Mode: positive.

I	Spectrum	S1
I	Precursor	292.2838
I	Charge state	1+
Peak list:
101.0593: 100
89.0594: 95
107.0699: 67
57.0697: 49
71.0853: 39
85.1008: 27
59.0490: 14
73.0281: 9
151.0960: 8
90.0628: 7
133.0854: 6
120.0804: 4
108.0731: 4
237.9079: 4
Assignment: Ion C16H38NO3+, likely [M+NH4]+ of C16H34O3; structure open. Confidence 0.98. Observed at 12.2 min.
Chance of each structure for C16H34O3 [M+NH4]+: 2-(2-dodecoxyethoxy)ethanol, CCCCCCCCCCCCOCCOCCO, p=0.10; none of these, p=0.90
Peaks: 107.0699 C4H11O3+; 101.0593 C5H9O2+; 85.1008 C6H13+; 73.0281 C3H5O2+; 71.0853 C5H11+; 59.0490 C3H7O+; 57.0697 C4H9+

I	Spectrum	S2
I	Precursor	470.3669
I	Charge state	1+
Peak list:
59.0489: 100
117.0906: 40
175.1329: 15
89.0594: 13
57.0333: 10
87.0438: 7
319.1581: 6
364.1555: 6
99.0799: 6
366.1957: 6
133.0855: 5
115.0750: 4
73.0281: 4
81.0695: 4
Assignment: Ion C23H52NO8+, likely [M+NH4]+ of C23H48O8; structure open. Confidence 0.93. Observed at 12.2 min.
Chance of each structure for C23H48O8 [M+NH4]+: CCOCC(C)OCC(C)OCC(C)OCC(C)OCC(C)OCC(C)OCC(C)O, p=0.18; CCOC(C)COC(C)COC(C)COC(C)COC(C)COC(C)COC(C)CO, p=0.18; none of these, p=0.64
Peaks: 175.1329 C9H19O3+; 117.0906 C6H13O2+; 115.0750 C6H11O2+; 99.0799 C6H11O+; 89.0594 C4H9O2+; 87.0438 C4H7O2+; 81.0695 C6H9+; 73.0281 C3H5O2+; 59.0489 C3H7O+; 57.0333 C3H5O+

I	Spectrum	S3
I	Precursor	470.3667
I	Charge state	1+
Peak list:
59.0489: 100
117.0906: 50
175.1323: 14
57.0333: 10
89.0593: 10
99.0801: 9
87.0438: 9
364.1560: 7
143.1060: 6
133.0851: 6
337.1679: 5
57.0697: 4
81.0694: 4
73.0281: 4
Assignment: Ion C23H52NO8+, likely [M+NH4]+ of C23H48O8; structure open. Confidence 0.93. Observed at 12.3 min.
Chance of each structure for C23H48O8 [M+NH4]+: CCOCC(C)OCC(C)OCC(C)OCC(C)OCC(C)OCC(C)OCC(C)O, p=0.18; CCOC(C)COC(C)COC(C)COC(C)COC(C)COC(C)COC(C)CO, p=0.18; none of these, p=0.64
Peaks: 175.1323 C9H19O3+; 143.1060 C8H15O2+; 117.0906 C6H13O2+; 99.0801 C6H11O+; 89.0593 C4H9O2+; 87.0438 C4H7O2+; 81.0694 C6H9+; 59.0489 C3H7O+; 57.0697 C4H9+; 57.0333 C3H5O+

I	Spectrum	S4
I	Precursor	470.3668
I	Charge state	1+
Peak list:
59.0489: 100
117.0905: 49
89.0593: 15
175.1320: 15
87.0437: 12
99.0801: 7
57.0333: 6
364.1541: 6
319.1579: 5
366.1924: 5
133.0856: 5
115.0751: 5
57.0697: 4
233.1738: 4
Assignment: Ion C23H52NO8+, likely [M+NH4]+ of C23H48O8; structure open. Confidence 0.93. Observed at 12.3 min.
Chance of each structure for C23H48O8 [M+NH4]+: CCOCC(C)OCC(C)OCC(C)OCC(C)OCC(C)OCC(C)OCC(C)O, p=0.18; CCOC(C)COC(C)COC(C)COC(C)COC(C)COC(C)COC(C)CO, p=0.18; none of these, p=0.64
Peaks: 175.1320 C9H19O3+; 117.0905 C6H13O2+; 115.0751 C6H11O2+; 99.0801 C6H11O+; 89.0593 C4H9O2+; 87.0437 C4H7O2+; 59.0489 C3H7O+; 57.0697 C4H9+; 57.0333 C3H5O+

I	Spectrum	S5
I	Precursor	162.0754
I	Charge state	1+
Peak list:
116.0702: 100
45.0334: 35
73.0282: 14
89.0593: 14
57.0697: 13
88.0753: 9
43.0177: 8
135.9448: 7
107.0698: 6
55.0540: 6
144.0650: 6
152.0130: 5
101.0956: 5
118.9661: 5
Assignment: Ion C6H12NO4+, likely [M+H]+ of C6H11NO4; structure open. Confidence 0.97. Observed at 12.3 min.
Peaks: 144.0650 C6H10NO3+ loss of H2O; 116.0702 C5H10NO2+ loss of CH2O2; 107.0698 C4H11O3+ loss of C2HNO; 89.0593 C4H9O2+ loss of C2H3NO2; 88.0753 C4H10NO+ loss of C2H2O3; 73.0282 C3H5O2+ loss of C3H7NO2; 57.0697 C4H9+; 55.0540 C4H7+; 45.0334 C2H5O+; 43.0177 C2H3O+

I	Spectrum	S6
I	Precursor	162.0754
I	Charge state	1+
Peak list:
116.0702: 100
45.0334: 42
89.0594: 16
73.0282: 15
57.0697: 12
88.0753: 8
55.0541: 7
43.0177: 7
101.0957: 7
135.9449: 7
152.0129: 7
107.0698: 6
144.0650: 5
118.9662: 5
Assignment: Ion C6H12NO4+, likely [M+H]+ of C6H11NO4; structure open. Confidence 0.97. Observed at 12.3 min.
Peaks: 144.0650 C6H10NO3+ loss of H2O; 116.0702 C5H10NO2+ loss of CH2O2; 107.0698 C4H11O3+ loss of C2HNO; 89.0594 C4H9O2+ loss of C2H3NO2; 88.0753 C4H10NO+ loss of C2H2O3; 73.0282 C3H5O2+ loss of C3H7NO2; 57.0697 C4H9+; 55.0541 C4H7+; 45.0334 C2H5O+; 43.0177 C2H3O+

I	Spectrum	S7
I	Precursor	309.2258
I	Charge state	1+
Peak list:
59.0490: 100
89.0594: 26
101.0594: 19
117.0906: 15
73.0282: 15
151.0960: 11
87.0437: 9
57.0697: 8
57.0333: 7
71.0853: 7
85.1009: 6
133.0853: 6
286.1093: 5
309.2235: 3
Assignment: Ion C15H33O6+, likely [M+H]+ of C15H32O6; structure open. Confidence 0.96. Observed at 12.3 min.
Peaks: 309.2235 C15H33O6+ precursor; 151.0960 C6H15O4+; 117.0906 C6H13O2+; 101.0594 C5H9O2+; 89.0594 C4H9O2+; 87.0437 C4H7O2+; 85.1009 C6H13+; 73.0282 C3H5O2+; 71.0853 C5H11+; 59.0490 C3H7O+; 57.0697 C4H9+; 57.0333 C3H5O+

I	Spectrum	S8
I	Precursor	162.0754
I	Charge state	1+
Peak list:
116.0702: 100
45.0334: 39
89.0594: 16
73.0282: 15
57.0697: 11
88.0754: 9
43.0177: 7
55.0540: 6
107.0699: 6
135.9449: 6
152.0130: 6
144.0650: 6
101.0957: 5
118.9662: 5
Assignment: Ion C6H12NO4+, likely [M+H]+ of C6H11NO4; structure open. Confidence 0.97. Observed at 12.3 min.
Peaks: 144.0650 C6H10NO3+ loss of H2O; 116.0702 C5H10NO2+ loss of CH2O2; 107.0699 C4H11O3+ loss of C2HNO; 89.0594 C4H9O2+ loss of C2H3NO2; 88.0754 C4H10NO+ loss of C2H2O3; 73.0282 C3H5O2+ loss of C3H7NO2; 57.0697 C4H9+; 55.0540 C4H7+; 45.0334 C2H5O+; 43.0177 C2H3O+

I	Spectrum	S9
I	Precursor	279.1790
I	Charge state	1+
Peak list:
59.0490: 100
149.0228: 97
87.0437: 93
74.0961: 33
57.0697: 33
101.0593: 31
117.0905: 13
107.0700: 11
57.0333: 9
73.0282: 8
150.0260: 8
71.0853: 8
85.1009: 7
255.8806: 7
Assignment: The ion is C13H27O6+. Confidence 0.91. Observed at 12.3 min.
Peaks: 117.0905 C6H13O2+; 107.0700 C4H11O3+; 101.0593 C5H9O2+; 87.0437 C4H7O2+; 85.1009 C6H13+; 73.0282 C3H5O2+; 71.0853 C5H11+; 59.0490 C3H7O+; 57.0697 C4H9+; 57.0333 C3H5O+

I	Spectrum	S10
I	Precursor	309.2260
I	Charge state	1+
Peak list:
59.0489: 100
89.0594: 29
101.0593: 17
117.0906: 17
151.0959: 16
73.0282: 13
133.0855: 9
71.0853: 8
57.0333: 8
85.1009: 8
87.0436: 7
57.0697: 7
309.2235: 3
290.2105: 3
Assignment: Ion C15H33O6+, likely [M+H]+ of C15H32O6; structure open. Confidence 0.96. Observed at 12.3 min.
Peaks: 309.2235 C15H33O6+ precursor; 151.0959 C6H15O4+; 117.0906 C6H13O2+; 101.0593 C5H9O2+; 89.0594 C4H9O2+; 87.0436 C4H7O2+; 85.1009 C6H13+; 73.0282 C3H5O2+; 71.0853 C5H11+; 59.0489 C3H7O+; 57.0697 C4H9+; 57.0333 C3H5O+

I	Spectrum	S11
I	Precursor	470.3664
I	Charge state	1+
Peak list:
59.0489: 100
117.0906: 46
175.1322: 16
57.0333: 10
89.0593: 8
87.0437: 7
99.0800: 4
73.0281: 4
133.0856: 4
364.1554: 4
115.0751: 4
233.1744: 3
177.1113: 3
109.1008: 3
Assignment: Ion C23H52NO8+, likely [M+NH4]+ of C23H48O8; structure open. Confidence 0.95. Observed at 12.3 min.
Chance of each structure for C23H48O8 [M+NH4]+: CCOCC(C)OCC(C)OCC(C)OCC(C)OCC(C)OCC(C)OCC(C)O, p=0.19; CCOC(C)COC(C)COC(C)COC(C)COC(C)COC(C)COC(C)CO, p=0.18; none of these, p=0.63
Peaks: 175.1322 C9H19O3+; 117.0906 C6H13O2+; 99.0800 C6H11O+; 89.0593 C4H9O2+; 87.0437 C4H7O2+; 73.0281 C3H5O2+; 59.0489 C3H7O+; 57.0333 C3H5O+

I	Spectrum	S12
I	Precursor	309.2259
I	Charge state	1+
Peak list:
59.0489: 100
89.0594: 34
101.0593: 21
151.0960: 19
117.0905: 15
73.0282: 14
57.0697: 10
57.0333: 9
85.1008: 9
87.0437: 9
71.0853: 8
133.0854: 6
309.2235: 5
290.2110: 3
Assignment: Ion C15H33O6+, likely [M+H]+ of C15H32O6; structure open. Class: Organooxygen compounds. Confidence 0.99. Observed at 12.3 min.
Peaks: 309.2235 C15H33O6+ precursor; 151.0960 C6H15O4+; 117.0905 C6H13O2+; 101.0593 C5H9O2+; 89.0594 C4H9O2+; 87.0437 C4H7O2+; 85.1008 C6H13+; 73.0282 C3H5O2+; 71.0853 C5H11+; 59.0489 C3H7O+; 57.0697 C4H9+; 57.0333 C3H5O+

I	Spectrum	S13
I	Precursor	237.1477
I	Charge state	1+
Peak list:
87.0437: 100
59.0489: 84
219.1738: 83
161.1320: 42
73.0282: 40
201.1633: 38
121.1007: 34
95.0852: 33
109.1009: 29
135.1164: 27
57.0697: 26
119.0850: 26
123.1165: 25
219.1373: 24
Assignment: Ion C14H21O3+, likely [M+H]+ of C14H20O3; structure open. Confidence 0.96. Observed at 12.3 min.
Peaks: 219.1373 C14H19O2+ loss of H2O; 161.1320 C12H17+ loss of C2H4O3; 135.1164 C10H15+; 123.1165 C9H15+; 121.1007 C9H13+; 119.0850 C9H11+; 109.1009 C8H13+; 95.0852 C7H11+; 87.0437 C4H7O2+; 73.0282 C3H5O2+; 59.0489 C3H7O+; 57.0697 C4H9+

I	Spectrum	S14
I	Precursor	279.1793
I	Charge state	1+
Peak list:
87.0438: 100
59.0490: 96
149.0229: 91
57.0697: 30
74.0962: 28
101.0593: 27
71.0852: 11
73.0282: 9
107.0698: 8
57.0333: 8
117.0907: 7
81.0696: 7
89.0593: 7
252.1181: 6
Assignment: The ion is C13H27O6+. Confidence 0.91. Observed at 12.3 min.
Peaks: 117.0907 C6H13O2+; 107.0698 C4H11O3+; 101.0593 C5H9O2+; 89.0593 C4H9O2+; 87.0438 C4H7O2+; 81.0696 C6H9+; 73.0282 C3H5O2+; 71.0852 C5H11+; 59.0490 C3H7O+; 57.0697 C4H9+; 57.0333 C3H5O+

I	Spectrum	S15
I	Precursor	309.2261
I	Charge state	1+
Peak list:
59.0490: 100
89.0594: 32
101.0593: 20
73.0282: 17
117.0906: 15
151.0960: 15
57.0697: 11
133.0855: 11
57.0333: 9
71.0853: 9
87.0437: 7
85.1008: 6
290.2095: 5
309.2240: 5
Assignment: Ion C15H33O6+, likely [M+H]+ of C15H32O6; structure open. Class: Organooxygen compounds. Confidence 0.99. Observed at 12.3 min.
Peaks: 309.2240 C15H33O6+ precursor; 151.0960 C6H15O4+; 117.0906 C6H13O2+; 101.0593 C5H9O2+; 89.0594 C4H9O2+; 87.0437 C4H7O2+; 85.1008 C6H13+; 73.0282 C3H5O2+; 71.0853 C5H11+; 59.0490 C3H7O+; 57.0697 C4H9+; 57.0333 C3H5O+

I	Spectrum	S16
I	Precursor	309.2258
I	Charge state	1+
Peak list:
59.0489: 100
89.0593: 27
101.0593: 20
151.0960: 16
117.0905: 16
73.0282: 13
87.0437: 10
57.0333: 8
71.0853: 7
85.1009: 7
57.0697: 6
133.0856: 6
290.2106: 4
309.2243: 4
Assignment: Ion C15H33O6+, likely [M+H]+ of C15H32O6; structure open. Confidence 0.99. Observed at 12.4 min.
Peaks: 309.2243 C15H33O6+ precursor; 151.0960 C6H15O4+; 117.0905 C6H13O2+; 101.0593 C5H9O2+; 89.0593 C4H9O2+; 87.0437 C4H7O2+; 85.1009 C6H13+; 73.0282 C3H5O2+; 71.0853 C5H11+; 59.0489 C3H7O+; 57.0697 C4H9+; 57.0333 C3H5O+

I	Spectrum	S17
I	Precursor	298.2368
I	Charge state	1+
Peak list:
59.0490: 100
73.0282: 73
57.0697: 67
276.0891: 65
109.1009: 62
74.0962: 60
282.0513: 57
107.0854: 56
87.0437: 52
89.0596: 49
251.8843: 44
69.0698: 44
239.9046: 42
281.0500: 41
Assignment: The ion is C17H32NO3+. Confidence 0.97. Observed at 12.4 min.
Peaks: 109.1009 C8H13+; 107.0854 C8H11+; 87.0437 C4H7O2+; 73.0282 C3H5O2+; 69.0698 C5H9+; 59.0490 C3H7O+; 57.0697 C4H9+

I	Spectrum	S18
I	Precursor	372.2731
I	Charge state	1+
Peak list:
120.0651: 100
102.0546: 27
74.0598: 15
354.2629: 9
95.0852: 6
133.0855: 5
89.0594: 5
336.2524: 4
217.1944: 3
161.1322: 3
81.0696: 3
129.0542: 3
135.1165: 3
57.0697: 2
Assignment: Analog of 3-hydroxylauroyl threonine (CCCCCCCCCC(O)CC(=O)NC(C(=O)O)C(C)O); mass difference +54.0470, +C4H6. Ion C20H38NO5+, neutral C20H37NO5. The link is tentative. Observed at 12.4 min.
Peaks: 354.2629 C20H36NO4+ loss of H2O; 336.2524 C20H34NO3+ loss of 2 H2O; 161.1322 C12H17+; 135.1165 C10H15+; 120.0651 C4H10NO3+; 102.0546 C4H8NO2+; 95.0852 C7H11+; 81.0696 C6H9+; 74.0598 C3H8NO+; 57.0697 C4H9+

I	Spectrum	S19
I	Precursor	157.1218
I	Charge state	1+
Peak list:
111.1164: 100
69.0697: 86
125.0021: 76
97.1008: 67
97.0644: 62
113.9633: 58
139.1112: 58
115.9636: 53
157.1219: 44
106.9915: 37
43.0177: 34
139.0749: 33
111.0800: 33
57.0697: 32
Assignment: Ion C9H17O2+, likely [M+H]+ of C9H16O2; structure open. Confidence 0.99. Observed at 12.4 min.
Peaks: 157.1219 C9H17O2+ precursor; 139.1112 C9H15O+ loss of H2O; 111.1164 C8H15+ loss of CH2O2; 111.0800 C7H11O+ loss of C2H6O; 97.1008 C7H13+ loss of C2H4O2; 97.0644 C6H9O+ loss of C3H8O; 69.0697 C5H9+ loss of C4H8O2; 57.0697 C4H9+; 43.0177 C2H3O+

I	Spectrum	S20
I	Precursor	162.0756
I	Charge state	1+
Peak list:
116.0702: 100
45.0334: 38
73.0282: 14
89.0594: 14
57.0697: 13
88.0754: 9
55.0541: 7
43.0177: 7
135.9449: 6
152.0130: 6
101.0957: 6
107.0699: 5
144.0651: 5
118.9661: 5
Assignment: Ion C6H12NO4+, likely [M+H]+ of C6H11NO4; structure open. Class: Carboxylic acids and derivatives. Confidence 0.97. Observed at 12.4 min.
Peaks: 144.0651 C6H10NO3+ loss of H2O; 116.0702 C5H10NO2+ loss of CH2O2; 107.0699 C4H11O3+ loss of C2HNO; 89.0594 C4H9O2+ loss of C2H3NO2; 88.0754 C4H10NO+ loss of C2H2O3; 73.0282 C3H5O2+ loss of C3H7NO2; 57.0697 C4H9+; 55.0541 C4H7+; 45.0334 C2H5O+; 43.0177 C2H3O+

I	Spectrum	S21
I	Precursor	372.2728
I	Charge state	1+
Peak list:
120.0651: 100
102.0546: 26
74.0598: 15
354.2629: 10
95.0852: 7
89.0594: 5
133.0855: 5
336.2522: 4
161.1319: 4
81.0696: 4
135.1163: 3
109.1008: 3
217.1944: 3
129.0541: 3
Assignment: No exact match. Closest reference: 3-hydroxylauroyl threonine, CCCCCCCCCC(O)CC(=O)NC(C(=O)O)C(C)O ([M+H]+ 318.2275), shifted by +54.0470 (+C4H6). So [M+H]+ of C20H37NO5. Treat the relationship as a lead only. Observed at 12.4 min.
Peaks: 354.2629 C20H36NO4+ loss of H2O; 336.2522 C20H34NO3+ loss of 2 H2O; 161.1319 C12H17+; 135.1163 C10H15+; 120.0651 C4H10NO3+; 109.1008 C8H13+; 102.0546 C4H8NO2+; 95.0852 C7H11+; 81.0696 C6H9+; 74.0598 C3H8NO+

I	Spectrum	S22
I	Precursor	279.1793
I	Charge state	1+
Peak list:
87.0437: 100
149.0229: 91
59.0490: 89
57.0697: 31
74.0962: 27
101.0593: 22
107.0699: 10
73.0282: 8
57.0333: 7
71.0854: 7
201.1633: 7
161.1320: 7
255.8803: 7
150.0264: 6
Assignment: The ion is C13H27O6+. Confidence 0.91. Observed at 12.4 min.
Peaks: 161.1320 C12H17+; 107.0699 C4H11O3+; 101.0593 C5H9O2+; 87.0437 C4H7O2+; 73.0282 C3H5O2+; 71.0854 C5H11+; 59.0490 C3H7O+; 57.0697 C4H9+; 57.0333 C3H5O+

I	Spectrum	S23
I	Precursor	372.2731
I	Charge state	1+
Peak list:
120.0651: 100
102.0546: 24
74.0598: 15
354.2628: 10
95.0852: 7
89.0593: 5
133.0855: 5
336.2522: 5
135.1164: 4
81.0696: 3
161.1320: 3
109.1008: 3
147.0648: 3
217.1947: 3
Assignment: Level 3: related to the [M+H]+ ion of 3-hydroxylauroyl threonine, CCCCCCCCCC(O)CC(=O)NC(C(=O)O)C(C)O, with +C4H6 (+54.0470 Da). That gives C20H37NO5 ([M+H]+). The scaffold is a hypothesis. Observed at 12.4 min.
Peaks: 354.2628 C20H36NO4+ loss of H2O; 336.2522 C20H34NO3+ loss of 2 H2O; 161.1320 C12H17+; 135.1164 C10H15+; 120.0651 C4H10NO3+; 109.1008 C8H13+; 102.0546 C4H8NO2+; 95.0852 C7H11+; 81.0696 C6H9+; 74.0598 C3H8NO+

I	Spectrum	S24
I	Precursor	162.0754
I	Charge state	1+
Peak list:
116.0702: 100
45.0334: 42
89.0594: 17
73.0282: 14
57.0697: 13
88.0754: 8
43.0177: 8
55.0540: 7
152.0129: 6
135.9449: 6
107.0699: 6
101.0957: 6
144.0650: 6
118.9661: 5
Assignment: Ion C6H12NO4+, likely [M+H]+ of C6H11NO4; structure open. Confidence 0.97. Observed at 12.4 min.
Peaks: 144.0650 C6H10NO3+ loss of H2O; 116.0702 C5H10NO2+ loss of CH2O2; 107.0699 C4H11O3+ loss of C2HNO; 89.0594 C4H9O2+ loss of C2H3NO2; 88.0754 C4H10NO+ loss of C2H2O3; 73.0282 C3H5O2+ loss of C3H7NO2; 57.0697 C4H9+; 55.0540 C4H7+; 45.0334 C2H5O+; 43.0177 C2H3O+

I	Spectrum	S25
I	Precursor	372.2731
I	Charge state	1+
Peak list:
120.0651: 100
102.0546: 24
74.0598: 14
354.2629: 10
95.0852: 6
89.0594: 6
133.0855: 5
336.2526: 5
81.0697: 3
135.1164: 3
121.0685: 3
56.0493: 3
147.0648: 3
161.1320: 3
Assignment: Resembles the [M+H]+ spectrum of 3-hydroxyhexadecanoyl threonine (CCCCCCCCCCCCCC(O)CC(=O)NC(C(=O)O)C(C)O, m/z 374.2901); the precursor differs by -H2. So [M+H]+ of C20H37NO5. Probably two fewer hydrogens (one more ring or double bond); the site is not known. Treat the relationship as a lead only. Observed at 12.4 min.
Peaks: 354.2629 C20H36NO4+ loss of H2O; 336.2526 C20H34NO3+ loss of 2 H2O; 135.1164 C10H15+; 120.0651 C4H10NO3+; 102.0546 C4H8NO2+; 95.0852 C7H11+; 81.0697 C6H9+; 74.0598 C3H8NO+; 56.0493 C3H6N+

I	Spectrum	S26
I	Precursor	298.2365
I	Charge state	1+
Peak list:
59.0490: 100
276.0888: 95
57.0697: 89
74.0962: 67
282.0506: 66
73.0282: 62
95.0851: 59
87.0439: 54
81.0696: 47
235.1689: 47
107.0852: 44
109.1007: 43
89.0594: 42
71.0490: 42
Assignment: The ion is C17H32NO3+. Confidence 0.97. Observed at 12.4 min.
Peaks: 235.1689 C15H23O2+ loss of C2H9NO; 109.1007 C8H13+; 107.0852 C8H11+; 95.0851 C7H11+; 87.0439 C4H7O2+; 81.0696 C6H9+; 73.0282 C3H5O2+; 71.0490 C4H7O+; 59.0490 C3H7O+; 57.0697 C4H9+

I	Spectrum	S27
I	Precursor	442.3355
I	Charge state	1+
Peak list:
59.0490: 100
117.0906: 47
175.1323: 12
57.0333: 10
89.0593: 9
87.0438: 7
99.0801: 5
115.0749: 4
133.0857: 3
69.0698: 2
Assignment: [M+NH4]+ of C21H44O8: PPG (7), CC(O)COC(C)COC(C)COC(C)COC(C)COC(C)COC(C)CO, or an isomer much like it. Confidence 0.95. Observed at 12.4 min.
Chance of each structure for C21H44O8 [M+NH4]+: PPG (7), CC(O)COC(C)COC(C)COC(C)COC(C)COC(C)COC(C)CO, p=0.42; CC(O)COCC(C)OCC(C)OCC(C)OCC(C)OCC(C)OCC(C)O, p=0.03; none of these, p=0.55
Peaks: 175.1323 C9H19O3+; 117.0906 C6H13O2+; 115.0749 C6H11O2+; 99.0801 C6H11O+; 89.0593 C4H9O2+; 87.0438 C4H7O2+; 59.0490 C3H7O+; 57.0333 C3H5O+

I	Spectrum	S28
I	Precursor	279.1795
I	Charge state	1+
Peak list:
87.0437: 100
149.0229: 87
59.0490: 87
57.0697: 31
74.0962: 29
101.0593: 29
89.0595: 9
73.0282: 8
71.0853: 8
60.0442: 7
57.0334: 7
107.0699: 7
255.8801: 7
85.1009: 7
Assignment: The ion is C13H27O6+. Confidence 0.91. Observed at 12.4 min.
Peaks: 107.0699 C4H11O3+; 101.0593 C5H9O2+; 89.0595 C4H9O2+; 87.0437 C4H7O2+; 85.1009 C6H13+; 73.0282 C3H5O2+; 71.0853 C5H11+; 59.0490 C3H7O+; 57.0697 C4H9+; 57.0334 C3H5O+

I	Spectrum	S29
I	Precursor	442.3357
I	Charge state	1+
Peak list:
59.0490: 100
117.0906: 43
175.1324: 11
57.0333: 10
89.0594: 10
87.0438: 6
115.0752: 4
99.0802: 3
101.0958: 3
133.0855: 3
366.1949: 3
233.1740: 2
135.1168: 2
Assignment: [M+NH4]+ of C21H44O8: PPG (7), CC(O)COC(C)COC(C)COC(C)COC(C)COC(C)COC(C)CO, or an isomer much like it. Class: Organooxygen compounds. Confidence 0.95. Observed at 12.5 min.
Chance of each structure for C21H44O8 [M+NH4]+: PPG (7), CC(O)COC(C)COC(C)COC(C)COC(C)COC(C)COC(C)CO, p=0.42; CC(O)COCC(C)OCC(C)OCC(C)OCC(C)OCC(C)OCC(C)O, p=0.03; none of these, p=0.55
Peaks: 175.1324 C9H19O3+; 117.0906 C6H13O2+; 89.0594 C4H9O2+; 87.0438 C4H7O2+; 59.0490 C3H7O+; 57.0333 C3H5O+

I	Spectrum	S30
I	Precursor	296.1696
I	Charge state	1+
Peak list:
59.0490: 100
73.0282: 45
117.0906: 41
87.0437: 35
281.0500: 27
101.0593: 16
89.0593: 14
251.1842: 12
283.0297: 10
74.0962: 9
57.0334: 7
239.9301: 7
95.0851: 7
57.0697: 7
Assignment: Ion C12H26NO7+, likely [M+NH4]+ of C12H22O7; structure open. Confidence 0.95. Observed at 12.5 min.
Peaks: 117.0906 C6H13O2+; 101.0593 C5H9O2+; 95.0851 C7H11+; 89.0593 C4H9O2+; 87.0437 C4H7O2+; 73.0282 C3H5O2+; 59.0490 C3H7O+; 57.0697 C4H9+; 57.0334 C3H5O+

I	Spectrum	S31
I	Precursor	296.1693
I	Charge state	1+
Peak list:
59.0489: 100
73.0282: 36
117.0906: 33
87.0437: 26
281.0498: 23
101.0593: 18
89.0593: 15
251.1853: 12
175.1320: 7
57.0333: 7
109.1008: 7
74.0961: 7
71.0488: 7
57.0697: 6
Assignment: Ion C12H26NO7+, likely [M+NH4]+ of C12H22O7; structure open. Confidence 0.94. Observed at 12.5 min.
Peaks: 175.1320 C9H19O3+; 117.0906 C6H13O2+; 109.1008 C8H13+; 101.0593 C5H9O2+; 89.0593 C4H9O2+; 87.0437 C4H7O2+; 73.0282 C3H5O2+; 71.0488 C4H7O+; 59.0489 C3H7O+; 57.0697 C4H9+; 57.0333 C3H5O+

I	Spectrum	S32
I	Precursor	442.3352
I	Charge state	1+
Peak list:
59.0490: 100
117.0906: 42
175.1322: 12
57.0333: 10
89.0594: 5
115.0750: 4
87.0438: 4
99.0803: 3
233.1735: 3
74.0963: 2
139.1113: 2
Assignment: [M+NH4]+ of C21H44O8: PPG (7), CC(O)COC(C)COC(C)COC(C)COC(C)COC(C)COC(C)CO, or an isomer much like it. Confidence 0.95. Observed at 12.5 min.
Chance of each structure for C21H44O8 [M+NH4]+: PPG (7), CC(O)COC(C)COC(C)COC(C)COC(C)COC(C)COC(C)CO, p=0.42; CC(O)COCC(C)OCC(C)OCC(C)OCC(C)OCC(C)OCC(C)O, p=0.03; none of these, p=0.55
Peaks: 175.1322 C9H19O3+; 117.0906 C6H13O2+; 115.0750 C6H11O2+; 89.0594 C4H9O2+; 59.0490 C3H7O+; 57.0333 C3H5O+

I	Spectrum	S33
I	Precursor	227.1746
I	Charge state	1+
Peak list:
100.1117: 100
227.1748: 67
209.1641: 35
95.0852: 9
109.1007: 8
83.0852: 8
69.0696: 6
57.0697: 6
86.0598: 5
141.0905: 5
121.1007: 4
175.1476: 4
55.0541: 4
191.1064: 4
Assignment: The ion is C12H23N2O2+. Confidence 0.97. Observed at 12.5 min.
Peaks: 227.1748 C12H23N2O2+ precursor; 209.1641 C12H21N2O+ loss of H2O; 141.0905 C8H13O2+ loss of C4H10N2; 121.1007 C9H13+; 109.1007 C8H13+; 100.1117 C6H14N+; 95.0852 C7H11+; 86.0598 C4H8NO+; 83.0852 C6H11+; 69.0696 C5H9+; 57.0697 C4H9+; 55.0541 C4H7+

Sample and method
Species: Archangium primigenium
MS platform: Orbitrap Fusion
Run details: method: Orbitrap Fusion
Title: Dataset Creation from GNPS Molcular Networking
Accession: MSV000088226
